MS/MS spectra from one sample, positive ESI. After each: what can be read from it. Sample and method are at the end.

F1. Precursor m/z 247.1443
60.0816 62 C3H10N+ protonated trimethylamine
85.0291 7 C4H5O2+
86.0322 3
118.0654 12 C8H8N+
144.0808 10 C10H10N+
146.0600 54 C9H8NO+
170.0599 3
188.0707 100 C11H10NO2+ (loss of C3H9N)
247.1442 9 C14H19N2O2+ precursor
ID: [M]+ of C14H19N2O2: Hypaphorine, C[N+](C)(C)C(Cc1c[nH]c2ccccc12)C(=O)O. Elutes at 5.2 min.
Ranked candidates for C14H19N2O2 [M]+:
Hypaphorine, C[N+](C)(C)C(Cc1c[nH]c2ccccc12)C(=O)O (0.90)
none of these (0.10)

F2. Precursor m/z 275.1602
55.0552 18 C4H7+
70.0658 13 C4H8N+
83.0611 12 C4H7N2+
83.0862 17 C6H11+
84.0450 47 C4H6NO+
101.0712 19 C4H9N2O+
111.0807 100 C7H11O+
129.0660 37 C5H9N2O2+
130.0500 75 C5H8NO3+
144.0809 47 C10H10N+
147.0766 44 C5H11N2O3+
188.0700 12
217.0968 21
257.1494 77
ID: C12H23N2O5+; most likely C12H22N2O5 as [M+H]+. No structure assigned. Likely class: Carboxylic acids and derivatives. Elutes at 5.2 min.
Ranked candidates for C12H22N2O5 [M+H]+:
N(2)-(3-hydroxy-3-methylhexanoyl)-glutamine, CCCC(C)(O)CC(=O)NC(CCC(N)=O)C(=O)O (0.06)
5-amino-2-(3-hydroxyheptanoylamino)-5-oxopentanoic acid, CCCCC(O)CC(=O)NC(CCC(N)=O)C(=O)O (in silico) (0.04)
CCCC(O)CCC(=O)NC(CCC(N)=O)C(=O)O (in silico) (0.03)
none of these (0.87)

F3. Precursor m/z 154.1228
69.0342 2
69.0706 6 C5H9+ (loss of C4H7NO)
70.0659 10 C4H8N+ (loss of C5H8O)
72.9379 5
86.0607 3
98.0605 100 C5H8NO+ (loss of C4H8)
113.9640 5
131.9742 4
154.1227 37 C9H16NO+ precursor
ID: Ion formula C9H16NO+; adduct and structure open. Elutes at 5.2 min.

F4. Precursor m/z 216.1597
70.0659 4 C4H8N+
86.0607 9 C4H8NO+
95.0861 15 C7H11+
98.0605 100 C5H8NO+
138.0550 3
142.0863 58 C7H12NO2+ (loss of C4H10O)
180.1383 46 C11H18NO+ (loss of 2 H2O)
198.1489 5 C11H20NO2+ (loss of H2O)
216.1591 3 C11H22NO3+ precursor
ID: C11H22NO3+; most likely C11H21NO3 as [M+H]+. No structure assigned. Elutes at 5.2 min.

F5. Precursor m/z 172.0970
59.0500 3
69.0706 4 C5H9+
70.0295 5 C3H4NO+
70.0659 10 C4H8N+
89.9405 4
98.0606 100 C5H8NO+ (loss of C3H6O2)
107.9508 3
112.1124 3
126.0915 42 C7H12NO+ (loss of CH2O2)
130.9666 4
148.9771 13
150.0247 12
154.1226 31
172.0969 19 C8H14NO3+ precursor
ID: Ion formula C8H14NO3+; adduct and structure open. Elutes at 5.2 min.

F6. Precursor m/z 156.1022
72.9379 14
96.0450 11 C5H6NO+ (loss of C3H8O)
96.0812 7 C6H10N+ (loss of C2H4O2)
97.0527 7
97.0654 9 C6H9O+ (loss of C2H5NO)
110.0606 18 C6H8NO+ (loss of C2H6O)
110.0718 8
110.0969 17 C7H12N+ (loss of CH2O2)
113.9643 10
114.9653 7
115.9645 11
126.0916 36 C7H12NO+ (loss of CH2O)
138.0914 68 C8H12NO+ (loss of H2O)
156.1020 100 C8H14NO2+ precursor
ID: C8H14NO2+; most likely C8H13NO2 as [M+H]+. No structure assigned. Elutes at 5.2 min.

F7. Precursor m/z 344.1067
73.0290 2
85.0290 11 C4H5O2+
95.0861 6 C7H11+
119.0607 33 C7H7N2+
122.0603 4 C7H8NO+
124.0758 3 C7H10NO+
136.0758 2
150.0913 3 C9H12NO+
154.0321 40 C7H8NOS+
195.0887 3
226.0532 58
239.1278 3
311.1266 9
344.1062 100 C17H18N3O3S+ precursor
ID: C17H18N3O3S+; most likely C17H17N3O3S as [M+H]+. No structure assigned. Elutes at 5.2 min.
Ranked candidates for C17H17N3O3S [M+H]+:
Cc1c(OCCC(=O)O)ccnc1CSc1nc2ccccc2[nH]1 (in silico) (0.22)
none of these (0.78)

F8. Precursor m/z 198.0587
108.0448 100 C6H6NO+ (loss of C3H6OS)
109.0526 32 C6H7NO+•
125.0026 3
141.0243 4
150.0550 6 C8H8NO2+ (loss of CH4S)
151.0628 6
156.0478 88 C7H10NOS+ (loss of C2H2O)
174.9859 3
198.0583 36 C9H12NO2S+ precursor
ID: Ion formula C9H12NO2S+; adduct and structure open. Likely class: Phenols. Elutes at 5.2 min.

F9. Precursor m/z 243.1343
69.0706 27 C5H9+
84.0450 100 C4H6NO+
86.0971 85 C5H12N+
97.0651 6 C6H9O+
101.0712 6 C4H9N2O+
114.0915 7 C6H12NO+
129.0661 29 C5H9N2O2+
130.0500 52 C5H8NO3+
132.1019 35 C6H14NO2+
140.0164 9
147.0765 16 C5H11N2O3+ (loss of C6H8O)
197.1286 79 C10H17N2O2+ (loss of CH2O2)
226.1073 8
243.1355 38 C11H19N2O4+ precursor
ID: Ion formula C11H19N2O4+; adduct and structure open. Likely class: Carboxylic acids and derivatives. Elutes at 5.3 min.

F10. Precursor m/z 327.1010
84.0450 5 C4H6NO+
108.0448 11 C6H6NO+
140.0165 100 C6H6NOS+
144.0654 16 C6H10NO3+
166.0322 50 C8H8NOS+
176.0377 8
182.0270 46 C8H8NO2S+
194.0274 5 C9H8NO2S+
208.0427 90 C10H10NO2S+
268.0629 6
285.0902 39
295.0747 27
309.0892 5
327.1006 65 C14H19N2O5S+ precursor
ID: C14H19N2O5S+; most likely C14H18N2O5S as [M+H]+. No structure assigned. Elutes at 5.3 min.
Ranked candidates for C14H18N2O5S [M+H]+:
COC(=O)C(CSc1cc(NC(C)=O)ccc1O)NC(C)=O (in silico) (0.22)
none of these (0.78)

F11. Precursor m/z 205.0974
118.0654 18 C8H8N+ (loss of C3H5NO2)
130.0652 3 C9H8N+ (loss of C2H5NO2)
132.0809 6 C9H10N+ (loss of C2H3NO2)
143.0731 2
144.0808 13 C10H10N+ (loss of CH3NO2)
146.0601 67 C9H8NO+ (loss of C2H5NO)
159.0917 9 C10H11N2+ (loss of CH2O2)
170.0600 5 C11H8NO+ (loss of H2O + NH3)
188.0706 100 C11H10NO2+ (loss of NH3)
ID: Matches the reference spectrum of Tryptophan. Formula C11H12N2O2, ion [M+H]+, structure NC(Cc1c[nH]c2ccccc12)C(=O)O. Could also be O=C(O)CNCc1c[nH]c2ccccc12. Elutes at 5.3 min.

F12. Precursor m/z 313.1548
57.0706 2
103.0547 3
120.0810 100 C8H10N+
140.0164 8
166.0320 7
166.0861 6 C9H12NO2+
182.0269 3
208.0426 10
225.0684 2
271.0740 3
295.0746 3
313.1540 15 C18H21N2O3+ precursor
ID: [M+H]+ of C18H20N2O3: Phe-Phe, NC(Cc1ccccc1)C(=O)NC(Cc1ccccc1)C(=O)O, or an isomer much like it. Elutes at 5.3 min.
Ranked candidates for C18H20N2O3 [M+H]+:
Phe-Phe, NC(Cc1ccccc1)C(=O)NC(Cc1ccccc1)C(=O)O (0.93)
none of these (0.07)

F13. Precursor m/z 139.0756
55.0550 32 C4H7+ (loss of C4H4O2)
56.9655 38
67.0550 100 C5H7+ (loss of C3H4O2)
81.0705 7 C6H9+ (loss of C2H2O2)
83.0499 15 C5H7O+ (loss of C3H4O)
91.0547 9 C7H7+ (loss of CH4O2)
93.0706 29 C7H9+ (loss of CH2O2)
95.0862 44 C7H11+ (loss of CO2)
97.0652 12 C6H9O+ (loss of C2H2O)
111.0560 7
111.0805 26 C7H11O+ (loss of CO)
116.9727 14
121.0480 7
139.0753 82 C8H11O2+ precursor
ID: Ion formula C8H11O2+; adduct and structure open. Elutes at 5.3 min.

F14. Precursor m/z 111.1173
53.0030 3
55.0551 25 C4H7+ (loss of C4H8)
68.0502 3
69.0706 100 C5H9+ (loss of C3H6)
77.0134 3
83.0611 4
83.0861 3
87.0047 13
88.0048 46
89.0025 3
97.0100 39
98.0077 2
106.0153 4
111.1172 2 C8H15+ precursor
ID: Ion formula C8H15+; adduct and structure open. Elutes at 5.3 min.

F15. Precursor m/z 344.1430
73.0655 19 C4H9O+
119.0606 35 C7H7N2+
123.0680 1
136.0753 4 C8H10NO+
150.0914 4 C9H12NO+
154.0321 30 C7H8NOS+
164.1069 2 C10H14NO+
168.0478 5 C8H10NOS+
195.1255 2
226.0895 52
239.1049 2
272.0848 2
311.1622 11
344.1425 100 C18H22N3O2S+ precursor
ID: [M+H]+ of C18H21N3O2S; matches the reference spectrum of COCCCOc1ccnc(CSc2nc3ccccc3[nH]2)c1C. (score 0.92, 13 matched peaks). Elutes at 5.5 min.

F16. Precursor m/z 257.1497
55.0551 20 C4H7+
69.0707 6 C5H9+
83.0610 10 C4H7N2+
83.0862 27 C6H11+
84.0450 45 C4H6NO+
101.0715 12 C4H9N2O+
111.0808 18 C7H11O+
128.1073 10 C7H14NO+
129.0660 24 C5H9N2O2+
130.0500 100 C5H8NO3+
147.0764 37 C5H11N2O3+
211.1441 3
240.1231 14 C12H18NO4+ (loss of NH3)
257.1498 55 C12H21N2O4+ precursor
ID: C12H21N2O4+; most likely C12H20N2O4 as [M+H]+. No structure assigned. Likely class: Carboxylic acids and derivatives. Elutes at 5.5 min.
Ranked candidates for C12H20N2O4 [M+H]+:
N(2)-[(2E)-3-methylhex-2-enoyl]-glutamine, CCCC(C)=CC(=O)NC(CCC(N)=O)C(=O)O (0.17)
5-amino-2-(hept-2-enoylamino)-5-oxopentanoic acid, CCCCC=CC(=O)NC(CCC(N)=O)C(=O)O (in silico) (0.06)
none of these (0.77)

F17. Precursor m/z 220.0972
68.0503 6 C4H6N+
79.0548 6 C6H7+
91.0548 11 C7H7+
103.0547 12 C8H7+
105.0703 59 C8H9+
107.0496 14 C7H7O+
120.0811 13 C8H10N+
129.0700 13 C10H9+ (loss of C2H5NO3)
130.0653 14 C9H8N+ (loss of C3H6O3)
131.0493 6 C9H7O+ (loss of C3H7NO2)
146.0962 14 C10H12N+ (loss of C2H2O3)
156.0809 13 C11H10N+ (loss of CH2O2 + H2O)
174.0914 86 C11H12NO+ (loss of CH2O2)
220.0968 100 C12H14NO3+ precursor
ID: Ion formula C12H14NO3+; adduct and structure open. Elutes at 5.6 min.

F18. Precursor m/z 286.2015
60.0816 11 C3H10N+
85.0291 100 C4H5O2+
97.1017 3
144.1021 2
227.1279 9 C12H19O4+ (loss of C3H9N)
286.2013 68 C15H28NO4+ precursor
ID: Ion formula C15H28NO4+; adduct and structure open. Elutes at 5.6 min.

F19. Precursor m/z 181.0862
55.0188 38 C3H3O+
67.0550 38 C5H7+
79.0550 35 C6H7+
93.0705 51 C7H9+ (loss of C3H4O3)
107.0861 24 C8H11+ (loss of C2H2O3)
109.1017 20 C8H13+ (loss of C2O3)
111.0809 34 C7H11O+ (loss of C3H2O2)
124.0508 51
135.0805 100 C9H11O+ (loss of CH2O2)
137.0824 26
138.0664 25
139.0757 50 C8H11O2+ (loss of C2H2O)
142.0615 18
153.0911 95 C9H13O2+ (loss of CO)
ID: Ion formula C10H13O3+; adduct and structure open. Elutes at 5.6 min.

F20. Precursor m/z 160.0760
72.0815 2
114.0917 4
117.0576 6
118.0654 100 C8H8N+ (loss of C2H2O)
130.0655 5 C9H8N+ indolylmethyl (quinolinium)
131.0731 6
132.0809 34 C9H10N+ (loss of CO)
138.0345 2
160.0757 35 C10H10NO+ precursor
ID: Indole-3-acetaldehyde, C10H9NO, [M+H]+, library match (level 2). SMILES O=CCc1c[nH]c2ccccc12. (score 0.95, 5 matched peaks). Elutes at 5.7 min.

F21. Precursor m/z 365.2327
61.0293 5 C2H5O2+
97.0653 5 C6H9O+
105.0704 5 C8H9+
121.0651 22 C8H9O+
123.0807 5 C8H11O+
145.1013 6 C11H13+
147.1168 9 C11H15+
149.1326 4 C11H17+
173.1326 4 C13H17+
180.1020 12
185.1324 6 C14H17+
269.1901 20 C19H25O+ (loss of C2H8O4)
329.2110 5
365.2323 100 C21H33O5+ precursor
ID: C21H33O5+; most likely C21H32O5 as [M+H]+. No structure assigned. Elutes at 5.7 min.
Ranked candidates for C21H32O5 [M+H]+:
20alpha-Dihydrocortisol, CC12CCC(=O)C=C1CCC1C2C(O)CC2(C)C1CCC2(O)C(O)CO (0.46)
CC12C(=CC(=O)CC1O)CCC1C2CCC2(C)C1CCC2(O)C(O)CO (0.08)
none of these (0.46)

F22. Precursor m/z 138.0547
102.0869 2
110.0606 9 C6H8NO+ (loss of CO)
110.0968 2
120.0443 10 C7H6NO+ (loss of H2O)
128.8724 2
136.0394 2
138.0551 100 C7H8NO2+ precursor
ID: Best ion formula, uncertain: C7H8NO2+. Elutes at 5.7 min.

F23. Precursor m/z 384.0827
107.0732 3
122.0603 9 C7H8NO+
136.0393 2 C7H6NO2+
138.0550 100 C7H8NO2+
152.0708 4 C8H10NO2+
153.0785 22 C8H11NO2+•
154.0499 5
167.0039 2
168.0657 3
200.0376 85
384.0819 14 C16H16F2N3O4S+ precursor
ID: C16H15F2N3O4S, seen as [M+H]+. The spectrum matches Pantoprazole, COc1ccnc(C[S+]([O-])c2nc3cc(OC(F)F)ccc3[nH]2)c1OC (MSI level 2). Elutes at 5.7 min.

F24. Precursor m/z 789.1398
60.0816 2
86.0971 9 C5H12N+
125.0000 6
184.0734 24
185.0773 3
192.0630 11
222.0195 12
253.9930 9
368.0475 3
406.0641 100
789.1370 3 C32H30F4N6NaO8S2+ precursor
ID: Ion formula C32H30F4N6NaO8S2+; adduct and structure open. Elutes at 5.7 min.

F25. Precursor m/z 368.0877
65.0394 10
92.0501 77
122.0603 29 C7H8NO+
138.0546 4 C7H8NO2+
140.0708 9
152.0707 28 C8H10NO2+
154.0325 3
170.0815 3
184.0427 27 C8H10NO2S+
185.0521 4
335.1071 2
368.0874 100 C16H16F2N3O3S+ precursor
ID: Putatively Pantoprazole sulfide (C16H15F2N3O3S, [M+H]+): COc1ccnc(CSc2nc3cc(OC(F)F)ccc3[nH]2)c1OC. Elutes at 5.8 min.

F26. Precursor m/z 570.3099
70.0658 5 C4H8N+
95.0861 4 C7H11+
100.0758 4 C5H10NO+
107.0859 6 C8H11+
121.0651 6 C8H9O+
161.1327 22 C12H17+
255.2111 13 C19H27+
353.1793 11 C19H29O4S+
394.3081 8 C24H42O4+•
412.3206 23
430.3299 9
463.2515 5 C26H39O5S+
510.2865 10
570.3092 100 C29H48NO8S+ precursor
ID: C29H48NO8S+; most likely C29H47NO8S as [M+H]+. No structure assigned. Elutes at 5.8 min.

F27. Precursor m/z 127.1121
53.0396 8 C4H5+ (loss of C4H10O)
55.0188 14 C3H3O+ (loss of C5H12)
57.0344 100 C3H5O+ (loss of C5H10)
71.0499 22 C4H7O+ (loss of C4H8)
81.0344 7
81.0456 6
81.0707 6 C6H9+ (loss of C2H6O)
82.0533 3
82.0660 7
99.0446 9
100.0763 3
109.0485 6
109.1021 3
127.1121 17 C8H15O+ precursor
ID: C8H15O+; most likely C8H14O as [M+H]+. No structure assigned. Elutes at 5.9 min.
Ranked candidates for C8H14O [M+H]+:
octenal, CCCCCC=CC=O (0.46)
Oct-1-en-3-one, C=CC(=O)CCCCC (0.20)
5-methylhept-1-en-3-one, C=CC(=O)CC(C)CC (0.04)
none of these (0.30)

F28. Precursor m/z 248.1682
61.0115 20 C2H5S+
69.0706 30 C5H9+
81.0705 9 C6H9+
83.0861 8 C6H11+
93.0705 12 C7H9+
95.0861 9 C7H11+
97.0653 12 C6H9O+
107.0860 10 C8H11+
109.1014 6 C8H13+
111.1173 8 C8H15+
135.1170 38 C10H15+
153.1274 52 C10H17O+ (loss of C2H9NOS)
171.1380 12 C10H19O2+ (loss of C2H7NS)
231.1413 100 C12H23O2S+ (loss of NH3)
ID: Ion formula C12H26NO2S+; adduct and structure open. Elutes at 5.9 min.

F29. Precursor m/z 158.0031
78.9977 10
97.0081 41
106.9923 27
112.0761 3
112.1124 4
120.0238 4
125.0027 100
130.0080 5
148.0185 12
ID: No confident match or formula. Elutes at 5.9 min.

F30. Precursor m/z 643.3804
76.0400 38 C2H6NO2+
81.0705 16 C6H9+
84.0814 20 C5H10N+
147.1168 15 C11H15+
158.0813 18 C7H12NO3+
201.1636 17 C15H21+
215.1792 16
321.2577 18
339.2687 27 C24H35O+
414.2997 44
432.3106 48
450.3211 85
467.3234 23 C23H47O9+
626.3542 100 C32H52NO11+ (loss of NH3)
ID: C32H55N2O11+; most likely C32H51NO11 as [M+NH4]+. No structure assigned. Elutes at 6.0 min.
Ranked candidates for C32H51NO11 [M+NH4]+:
Glycochenodeoxycholic acid 3-glucuronide, CC(CCC(=O)NCC(=O)O)C1CCC2C3C(O)CC4CC(OC5OC(C(=O)O)C(O)C(O)C5O)CCC4(C)C3CCC12C (0.18)
none of these (0.82)

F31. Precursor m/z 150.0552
53.0394 12 C4H5+ (loss of C4H3NO2)
56.0503 12
61.0114 5
67.0550 5 C5H7+ (loss of C3HNO2)
92.0498 7 C6H6N+ (loss of C2H2O2)
94.0657 10 C6H8N+ (loss of C2O2)
95.0497 26 C6H7O+ (loss of C2HNO)
104.0533 11
107.0368 4 C6H5NO+•
110.0603 10
122.0600 5 C7H8NO+ (loss of CO)
128.0192 6
133.0318 6
150.0550 100 C8H8NO2+ precursor
ID: Ion formula C8H8NO2+; adduct and structure open. Elutes at 6.0 min.

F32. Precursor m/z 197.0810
81.0706 4 C6H9+
91.0549 4 C7H7+
95.0861 3 C7H11+
109.0654 3 C7H9O+ (loss of C3H4O3)
111.0443 9 C6H7O2+ (loss of C4H6O2)
123.0808 9 C8H11O+ (loss of C2H2O3)
136.0520 8 C8H8O2+•
137.0597 5 C8H9O2+ (loss of C2H4O2)
139.0394 3 C7H7O3+ (loss of C3H6O)
151.0754 25 C9H11O2+ (loss of CH2O2)
154.0625 33 C8H10O3+•
169.0860 18 C9H13O3+ (loss of CO)
182.0576 16 C9H10O4+•
197.0810 100 C10H13O4+ precursor
ID: C10H13O4+; most likely C10H12O4 as [M+H]+. No structure assigned. Elutes at 6.0 min.
Ranked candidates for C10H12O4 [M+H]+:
2,6-dimethoxy-3,5-dimethylcyclohexa-2,5-diene-1,4-dione, COC1=C(C)C(=O)C(C)=C(OC)C1=O (0.07)
Aurantiogliocladin, COC1=C(OC)C(=O)C(C)=C(C)C1=O (0.05)
4,5-dimethoxy-3,6-dimethylcyclohexa-3,5-diene-1,2-dione, COC1=C(C)C(=O)C(=O)C(C)=C1OC (0.04)
none of these (0.84)

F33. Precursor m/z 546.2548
81.0706 2
95.0861 3
123.0806 3
151.0753 10 C9H11O2+
153.0546 5 C8H9O3+
154.0623 7
164.0466 2
169.0860 5 C9H13O3+
182.0575 4
197.0809 100 C10H13O4+
237.1109 4
335.1848 40
353.1957 18
546.2598 7 C25H40NO12+ precursor
ID: C25H40NO12+; most likely C25H36O12 as [M+NH4]+. No structure assigned. Elutes at 6.1 min.

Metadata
Sample origin: Homo sapiens
Study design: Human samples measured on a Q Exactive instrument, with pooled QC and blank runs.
Sample metadata: method: Q Exactive
Dataset: data grenoble-08-06-2020-blabla
Tags: chu
